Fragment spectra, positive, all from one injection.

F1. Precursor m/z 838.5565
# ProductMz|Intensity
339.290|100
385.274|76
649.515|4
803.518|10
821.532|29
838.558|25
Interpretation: Tentative composition C46H81NO10P+. Retention 304 s.
Fragment ions: 339.290 C21H39O3+ | 803.518 C46H76O9P+ | 821.532 C46H78O10P+ | 838.558 C46H81NO10P+ precursor

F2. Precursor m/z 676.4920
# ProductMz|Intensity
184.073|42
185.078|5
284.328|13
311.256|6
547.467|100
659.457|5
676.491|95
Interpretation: [M+H]+ of PC 28:1, C36H70NO8P. Retention 306 s.
Fragment ions: 184.073 C5H15NO4P+ | 676.491 C36H71NO8P+ precursor

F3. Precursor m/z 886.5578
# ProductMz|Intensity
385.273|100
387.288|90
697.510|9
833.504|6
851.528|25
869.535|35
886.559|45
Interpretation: Ion C50H81NO10P+, likely [M+NH4]+ of C50H77O10P; structure open. Class: Glycerophospholipids. Retention 296 s.
Fragment ions: 387.288 C25H39O3+ | 851.528 C50H76O9P+ | 869.535 C50H78O10P+ | 886.559 C50H81NO10P+ precursor

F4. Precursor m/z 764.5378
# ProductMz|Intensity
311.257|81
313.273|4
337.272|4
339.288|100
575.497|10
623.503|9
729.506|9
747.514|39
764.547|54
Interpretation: Tentative composition C40H79NO10P+. Retention 303 s.
Fragment ions: 311.257 C19H35O3+ | 313.273 C19H37O3+ | 337.272 C21H37O3+ | 339.288 C21H39O3+ | 623.503 C34H72O7P+ | 729.506 C40H74O9P+ | 747.514 C40H76O10P+ | 764.547 C40H79NO10P+ precursor

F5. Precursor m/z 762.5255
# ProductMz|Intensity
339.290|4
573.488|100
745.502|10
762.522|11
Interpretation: PG 34:3, C40H73O10P, [M+NH4]+; phosphatidylglycerol (or its isomer BMP) by its class-specific fragments. Only the total of carbons and double bonds is known. Retention 296 s.
Fragment ions: 339.290 C21H39O3+ | 573.488 C37H65O4+ | 745.502 C40H74O10P+ | 762.522 C40H77NO10P+ precursor

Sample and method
Species: Homo sapiens
Strain: Huh-7
Method: positive mode QTOF
Material: cultured liver cells
Title: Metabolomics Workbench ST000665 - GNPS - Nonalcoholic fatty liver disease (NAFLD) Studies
